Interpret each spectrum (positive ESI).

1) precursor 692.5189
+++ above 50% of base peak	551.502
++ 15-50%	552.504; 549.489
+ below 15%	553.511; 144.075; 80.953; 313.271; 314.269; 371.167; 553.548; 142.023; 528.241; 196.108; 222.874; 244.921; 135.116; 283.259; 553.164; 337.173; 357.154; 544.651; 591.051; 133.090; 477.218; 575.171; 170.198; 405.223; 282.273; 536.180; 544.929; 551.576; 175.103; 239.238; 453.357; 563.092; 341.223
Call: Fragments are those of a phosphatidylethanolamine. Mass fits PE 32:0, C37H74NO8P, as [M+H]+. RT = 7.6 min.
Peak formulas, by exact mass: m/z 135.116 C10H15+ | m/z 196.108 C7H19NO3P+ | m/z 313.271 C19H37O3+ | m/z 314.269 C18H36NO3+ | m/z 337.173 C15H30O6P+ | m/z 453.357 C27H49O5+ | m/z 549.489 C35H65O4+ | m/z 551.502 C35H67O4+

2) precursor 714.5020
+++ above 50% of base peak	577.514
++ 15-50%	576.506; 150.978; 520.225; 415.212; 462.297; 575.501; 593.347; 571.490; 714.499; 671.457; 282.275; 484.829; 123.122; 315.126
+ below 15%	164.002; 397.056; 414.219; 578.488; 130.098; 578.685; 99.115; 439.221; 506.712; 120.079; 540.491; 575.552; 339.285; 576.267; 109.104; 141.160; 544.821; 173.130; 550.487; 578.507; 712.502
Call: [M+Na]+ of PE 32:0, C37H74NO8P. This ion alone may not settle the call. Estimated probability 0.90. RT = 7.6 min.
Peak formulas, by exact mass: m/z 99.115 C7H15+ | m/z 120.079 C8H10N+ | m/z 150.978 C3H4O5P+ | m/z 339.285 C19H40NaO3+ | m/z 575.501 C35H68NaO4+ | m/z 577.514 C35H70NaO4+ | m/z 578.488 C32H69NO5P+ | m/z 671.457 C35H69NaO8P+ (C2H5N lost) | m/z 714.499 precursor

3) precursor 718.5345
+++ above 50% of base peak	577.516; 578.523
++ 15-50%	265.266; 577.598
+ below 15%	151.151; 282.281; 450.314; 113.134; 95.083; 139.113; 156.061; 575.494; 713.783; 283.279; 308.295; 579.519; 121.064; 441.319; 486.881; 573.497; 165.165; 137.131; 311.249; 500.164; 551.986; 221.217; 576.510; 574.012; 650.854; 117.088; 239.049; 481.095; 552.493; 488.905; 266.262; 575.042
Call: Fragments are those of a phosphatidylethanolamine. Mass fits PE 34:1, C39H76NO8P, as [M+H]+. RT = 7.4 min.
Peak formulas, by exact mass: m/z 121.064 C8H9O+ | m/z 137.131 C10H17+ | m/z 139.113 C9H15O+ | m/z 308.295 C20H38NO+ | m/z 573.497 C34H70O4P+ | m/z 576.510 C33H71NO4P+ | m/z 577.516 C37H69O4+ | m/z 578.523 C33H73NO4P+

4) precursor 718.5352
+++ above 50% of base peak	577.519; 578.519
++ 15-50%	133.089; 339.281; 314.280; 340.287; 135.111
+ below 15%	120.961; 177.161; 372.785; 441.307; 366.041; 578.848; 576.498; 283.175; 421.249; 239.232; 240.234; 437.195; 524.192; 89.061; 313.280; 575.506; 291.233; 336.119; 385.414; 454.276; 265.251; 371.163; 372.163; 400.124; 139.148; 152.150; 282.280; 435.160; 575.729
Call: Fragments are those of a phosphatidylethanolamine. Mass fits PE 34:1, C39H76NO8P, as [M+H]+. RT = 7.4 min.
Peak formulas, by exact mass: m/z 139.148 C10H19+ | m/z 265.251 C18H33O+ | m/z 282.280 C18H36NO+ | m/z 291.233 C19H31O2+ | m/z 575.506 C37H67O4+ | m/z 576.498 C36H66NO4+ | m/z 577.519 C37H69O4+

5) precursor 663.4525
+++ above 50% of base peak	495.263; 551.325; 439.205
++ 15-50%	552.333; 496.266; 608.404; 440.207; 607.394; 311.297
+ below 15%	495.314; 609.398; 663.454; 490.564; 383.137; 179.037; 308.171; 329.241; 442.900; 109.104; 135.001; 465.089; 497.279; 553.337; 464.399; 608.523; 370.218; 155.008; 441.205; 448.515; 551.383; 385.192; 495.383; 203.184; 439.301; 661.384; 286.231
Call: Ion formula C42H64O4P+; adduct and structure open. Likely class: Organic phosphoric acids and derivatives. Estimated probability 0.99. RT = 8.8 min.
Candidates for C42H63O4P [M+H]+, with the chance of each: Tris(2,4-di-tert-butylphenyl)phosphate, CC(C)(C)c1ccc(OP(=O)(Oc2ccc(C(C)(C)C)cc2C(C)(C)C)Oc2ccc(C(C)(C)C)cc2C(C)(C)C)c(C(C)(C)C)c1 0.19 | tris(2,5-ditert-butylphenyl) phosphate, CC(C)(C)c1ccc(C(C)(C)C)c(OP(=O)(Oc2cc(C(C)(C)C)ccc2C(C)(C)C)Oc2cc(C(C)(C)C)ccc2C(C)(C)C)c1 0.04 | CC(C)(C)c1cc(OP(=O)(Oc2ccc(C(C)(C)C)cc2C(C)(C)C)Oc2ccc(C(C)(C)C)cc2C(C)(C)C)cc(C(C)(C)C)c1 0.04 | something else 0.73
Peak formulas, by exact mass: m/z 383.137 C22H24O4P+ | m/z 385.192 C23H30O3P+ | m/z 439.205 C26H32O4P+ | m/z 439.301 C32H39O+ | m/z 495.263 C30H40O4P+ | m/z 497.279 C30H42O4P+ | m/z 551.325 C34H48O4P+ | m/z 607.394 C38H56O4P+ (C4H8 lost) | m/z 663.454 precursor

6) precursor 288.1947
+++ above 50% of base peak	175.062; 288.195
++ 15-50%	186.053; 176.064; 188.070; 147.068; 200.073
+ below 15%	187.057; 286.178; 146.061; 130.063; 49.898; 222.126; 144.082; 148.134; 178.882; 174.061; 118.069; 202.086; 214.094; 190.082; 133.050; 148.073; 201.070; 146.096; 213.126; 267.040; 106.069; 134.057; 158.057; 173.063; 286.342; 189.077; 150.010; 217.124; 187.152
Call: Ion formula C18H26NO2+; adduct and structure open. Likely class: Quinolines and derivatives. Estimated probability 1.00. RT = 10.9 min.
Peak formulas, by exact mass: m/z 146.096 C10H12N+ | m/z 148.134 C7H18NO2+ | m/z 188.070 C11H10NO2+ | m/z 202.086 C12H12NO2+ (C6H14 lost) | m/z 213.126 C15H17O+ (C3H9NO lost) | m/z 222.126 C16H16N+ (C2H10O2 lost) | m/z 288.195 precursor

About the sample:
Source: Staphylococcus aureus
Mass spectrometer: maXis
Preparation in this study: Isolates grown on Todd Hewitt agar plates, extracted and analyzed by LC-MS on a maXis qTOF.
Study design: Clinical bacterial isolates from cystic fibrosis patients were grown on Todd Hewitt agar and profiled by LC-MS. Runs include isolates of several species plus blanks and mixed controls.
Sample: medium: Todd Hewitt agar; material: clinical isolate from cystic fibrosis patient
Dataset: CF Strains Todd Hewitt Agar
Keywords: Cystic fibrosis, bacterial isolates
MassIVE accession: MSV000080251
